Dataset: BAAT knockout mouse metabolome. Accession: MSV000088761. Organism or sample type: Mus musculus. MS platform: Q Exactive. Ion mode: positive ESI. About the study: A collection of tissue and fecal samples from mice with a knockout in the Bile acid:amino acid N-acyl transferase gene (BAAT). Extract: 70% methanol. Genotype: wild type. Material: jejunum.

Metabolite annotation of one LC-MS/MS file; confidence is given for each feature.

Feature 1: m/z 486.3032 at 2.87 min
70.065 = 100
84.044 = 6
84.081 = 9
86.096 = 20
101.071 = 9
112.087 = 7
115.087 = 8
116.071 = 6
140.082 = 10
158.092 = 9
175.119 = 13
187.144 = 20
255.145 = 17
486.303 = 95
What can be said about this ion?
C21H40N7O6+; most likely C21H39N7O6 as [M+H]+. No structure assigned. Likely class: Polypeptides.

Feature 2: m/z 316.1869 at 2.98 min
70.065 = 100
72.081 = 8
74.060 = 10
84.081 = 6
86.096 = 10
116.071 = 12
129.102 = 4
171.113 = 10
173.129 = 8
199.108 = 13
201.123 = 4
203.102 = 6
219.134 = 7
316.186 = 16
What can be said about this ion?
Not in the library, but it fragments like Pro-ile (CCC(C)C(NC(=O)C1CCCN1)C(=O)O) offset by +87.0320 = +C3H5NO2. Ion C14H26N3O5+, neutral C14H25N3O5. The link is tentative.

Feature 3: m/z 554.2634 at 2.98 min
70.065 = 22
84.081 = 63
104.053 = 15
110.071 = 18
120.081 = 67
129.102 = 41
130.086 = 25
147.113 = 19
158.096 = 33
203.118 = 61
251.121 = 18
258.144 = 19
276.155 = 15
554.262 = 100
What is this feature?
C25H40N5O7S+; most likely C25H39N5O7S as [M+H]+. No structure assigned. Likely class: Polypeptides.
Candidates for C25H39N5O7S [M+H]+, with the chance of each: 21% CSCCC(NC(=O)C(N)Cc1ccccc1)C(=O)NC(CCC(=O)O)C(=O)NC(CCCCN)C(=O)O (in silico) | 79% something else

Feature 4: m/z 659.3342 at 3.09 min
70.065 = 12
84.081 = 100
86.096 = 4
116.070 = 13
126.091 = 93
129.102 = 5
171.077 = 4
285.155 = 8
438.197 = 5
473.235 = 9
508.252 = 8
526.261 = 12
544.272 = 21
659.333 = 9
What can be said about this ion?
C27H47N8O11+; most likely C27H46N8O11 as [M+H]+. No structure assigned.

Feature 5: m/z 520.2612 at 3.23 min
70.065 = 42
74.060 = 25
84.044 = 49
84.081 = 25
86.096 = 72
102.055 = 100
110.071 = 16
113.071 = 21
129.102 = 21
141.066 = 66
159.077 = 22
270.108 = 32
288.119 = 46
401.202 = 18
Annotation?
C21H38N5O10+; most likely C21H37N5O10 as [M+H]+. No structure assigned. Likely class: Polypeptides.
Candidates for C21H37N5O10 [M+H]+, with the chance of each: 14% CC(C)CC(NC(=O)C(CCC(=O)O)NC(=O)C(NC(=O)CN)C(C)O)C(=O)NC(C(=O)O)C(C)O (in silico) | 86% something else

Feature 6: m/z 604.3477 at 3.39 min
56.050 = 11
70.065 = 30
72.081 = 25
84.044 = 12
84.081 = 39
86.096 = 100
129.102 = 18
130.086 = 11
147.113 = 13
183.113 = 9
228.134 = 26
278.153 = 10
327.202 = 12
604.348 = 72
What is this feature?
C26H50N7O7S+; most likely C26H49N7O7S as [M+H]+. No structure assigned.

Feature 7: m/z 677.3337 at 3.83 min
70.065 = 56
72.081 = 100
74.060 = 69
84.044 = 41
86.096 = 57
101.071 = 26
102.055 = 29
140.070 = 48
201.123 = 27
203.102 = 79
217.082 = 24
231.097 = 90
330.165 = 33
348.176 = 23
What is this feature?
C28H49N6O13+; most likely C28H48N6O13 as [M+H]+. No structure assigned.
Candidates for C28H48N6O13 [M+H]+, with the chance of each: 14% CC(C)CC(NC(=O)C(CC(=O)O)NC(=O)C(NC(=O)C(NC(=O)C(CCC(=O)O)NC(=O)C(N)C(C)O)C(C)C)C(C)O)C(=O)O (in silico) | 86% something else

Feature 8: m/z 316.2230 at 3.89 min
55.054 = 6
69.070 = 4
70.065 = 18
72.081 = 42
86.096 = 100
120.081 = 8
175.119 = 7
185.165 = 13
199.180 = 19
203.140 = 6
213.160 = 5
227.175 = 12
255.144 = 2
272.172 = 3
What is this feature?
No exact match. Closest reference: H-Leu-Ile-OH, CCC(C)C(NC(=O)C(N)CC(C)C)C(=O)O ([M+H]+ 245.1860), shifted by +71.0371 (+C3H5NO). Formula C15H29N3O4, [M+H]+. Treat the relationship as a lead only.

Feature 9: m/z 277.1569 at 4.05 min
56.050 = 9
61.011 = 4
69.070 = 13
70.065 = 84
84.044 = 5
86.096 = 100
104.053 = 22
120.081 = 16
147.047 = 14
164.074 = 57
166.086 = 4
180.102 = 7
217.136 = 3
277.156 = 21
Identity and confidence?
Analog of Leu-met (CSCCC(NC(=O)C(N)CC(C)C)C(=O)O); mass difference +14.0157, +CH2. Likely C12H24N2O3S, observed as [M+H]+. Probably one more CH2 (methylated form or homolog); the site is not known. The scaffold is a hypothesis.

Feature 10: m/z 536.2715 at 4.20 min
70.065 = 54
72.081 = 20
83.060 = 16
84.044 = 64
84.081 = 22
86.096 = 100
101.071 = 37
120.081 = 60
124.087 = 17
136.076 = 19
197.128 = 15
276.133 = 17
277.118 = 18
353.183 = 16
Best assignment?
C25H38N5O8+; most likely C25H37N5O8 as [M+H]+. No structure assigned.
Candidates for C25H37N5O8 [M+H]+, with the chance of each: 15% CC(C)CC(NC(=O)C(N)CCC(=O)O)C(=O)NC(CCC(N)=O)C(=O)NC(Cc1ccccc1)C(=O)O (in silico) | 85% something else

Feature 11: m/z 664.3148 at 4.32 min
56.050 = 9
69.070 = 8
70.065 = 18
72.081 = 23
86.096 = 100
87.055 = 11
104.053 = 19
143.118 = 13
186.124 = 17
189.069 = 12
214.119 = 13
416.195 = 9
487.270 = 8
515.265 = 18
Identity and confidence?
C27H50N7O8S2+; most likely C27H49N7O8S2 as [M+H]+. No structure assigned. Likely class: Carboxylic acids and derivatives.
Candidates for C27H49N7O8S2 [M+H]+, with the chance of each: 12% CCC(C)C(NC(=O)CNC(=O)C(N)CCSC)C(=O)NC(CC(N)=O)C(=O)NC(C(=O)NC(CCSC)C(=O)O)C(C)C (in silico) | 88% something else

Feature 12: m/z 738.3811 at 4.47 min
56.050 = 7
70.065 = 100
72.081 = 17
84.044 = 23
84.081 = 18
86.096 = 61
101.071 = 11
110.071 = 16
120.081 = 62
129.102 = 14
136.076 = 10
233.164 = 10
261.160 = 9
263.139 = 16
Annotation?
C37H52N7O9+; most likely C37H51N7O9 as [M+H]+. No structure assigned. Likely class: Carboxylic acids and derivatives.
Candidates for C37H51N7O9 [M+H]+, with the chance of each: 11% CC(C)CC(NC(=O)C(N)Cc1ccccc1)C(=O)NC(CO)C(=O)NC(CCC(N)=O)C(=O)N1CCCC1C(=O)NC(Cc1ccccc1)C(=O)O (in silico) | 89% something else

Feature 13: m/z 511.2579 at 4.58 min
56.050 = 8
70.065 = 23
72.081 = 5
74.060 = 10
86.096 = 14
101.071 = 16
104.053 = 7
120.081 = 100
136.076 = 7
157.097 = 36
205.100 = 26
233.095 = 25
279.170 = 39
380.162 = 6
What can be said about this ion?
C24H39N4O6S+; most likely C24H38N4O6S as [M+H]+. No structure assigned. Likely class: Polypeptides.

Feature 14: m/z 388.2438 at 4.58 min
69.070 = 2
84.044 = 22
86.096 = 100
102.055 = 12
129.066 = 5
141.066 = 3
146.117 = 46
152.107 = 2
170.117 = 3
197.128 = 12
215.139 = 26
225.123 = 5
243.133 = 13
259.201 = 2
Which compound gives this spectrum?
C18H34N3O6+; most likely C18H33N3O6 as [M+H]+. No structure assigned.

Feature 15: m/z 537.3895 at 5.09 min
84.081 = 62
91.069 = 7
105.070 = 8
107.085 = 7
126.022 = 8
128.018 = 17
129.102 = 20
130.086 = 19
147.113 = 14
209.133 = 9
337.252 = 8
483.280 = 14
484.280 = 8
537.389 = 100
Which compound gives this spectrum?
C30H53N2O6+; most likely C30H52N2O6 as [M+H]+. No structure assigned. Likely class: Steroids and steroid derivatives.

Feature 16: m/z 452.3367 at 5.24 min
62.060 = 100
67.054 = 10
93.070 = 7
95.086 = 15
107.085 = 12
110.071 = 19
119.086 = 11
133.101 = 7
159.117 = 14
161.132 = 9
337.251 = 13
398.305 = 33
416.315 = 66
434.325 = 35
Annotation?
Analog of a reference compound (CC(CCC(=O)OCC(C)(C)N)C1CCC2C3C(O)C(O)C4CC(O)CCC4(C)C3CCC12C); mass difference -28.0313, -C2H4. Likely C26H45NO5, observed as [M+H]+. The formula is firmer than the structure.

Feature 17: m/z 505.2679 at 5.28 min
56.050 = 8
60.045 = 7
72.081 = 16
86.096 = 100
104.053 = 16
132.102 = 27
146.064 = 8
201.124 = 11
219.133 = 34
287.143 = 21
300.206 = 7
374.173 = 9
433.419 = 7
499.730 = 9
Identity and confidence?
C22H41N4O7S+; most likely C22H40N4O7S as [M+H]+. No structure assigned.

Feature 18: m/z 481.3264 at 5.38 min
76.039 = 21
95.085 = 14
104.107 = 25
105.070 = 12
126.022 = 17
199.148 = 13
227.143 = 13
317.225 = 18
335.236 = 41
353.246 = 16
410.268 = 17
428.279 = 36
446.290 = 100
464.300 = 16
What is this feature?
Tentative composition C26H45N2O6+. Likely class: Steroids and steroid derivatives.

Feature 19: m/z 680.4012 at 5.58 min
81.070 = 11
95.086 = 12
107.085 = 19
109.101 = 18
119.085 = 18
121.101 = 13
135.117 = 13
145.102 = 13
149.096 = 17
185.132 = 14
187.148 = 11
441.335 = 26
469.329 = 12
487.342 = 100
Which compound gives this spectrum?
C36H58NO11+; most likely C36H54O11 as [M+NH4]+. No structure assigned.

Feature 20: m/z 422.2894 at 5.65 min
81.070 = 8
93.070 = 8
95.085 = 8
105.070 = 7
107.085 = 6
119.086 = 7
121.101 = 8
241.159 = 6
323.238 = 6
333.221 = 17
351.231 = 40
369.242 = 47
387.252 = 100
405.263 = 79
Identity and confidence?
Level 3: related to the [M+NH4]+ ion of Digitoxigenin, CC12CCC(O)CC1CCC1C2CCC2(C)C(C3=CC(=O)OC3)CCC12O, with +CH2O (+30.0106 Da). Likely C24H36O5, observed as [M+NH4]+. Treat the relationship as a lead only.
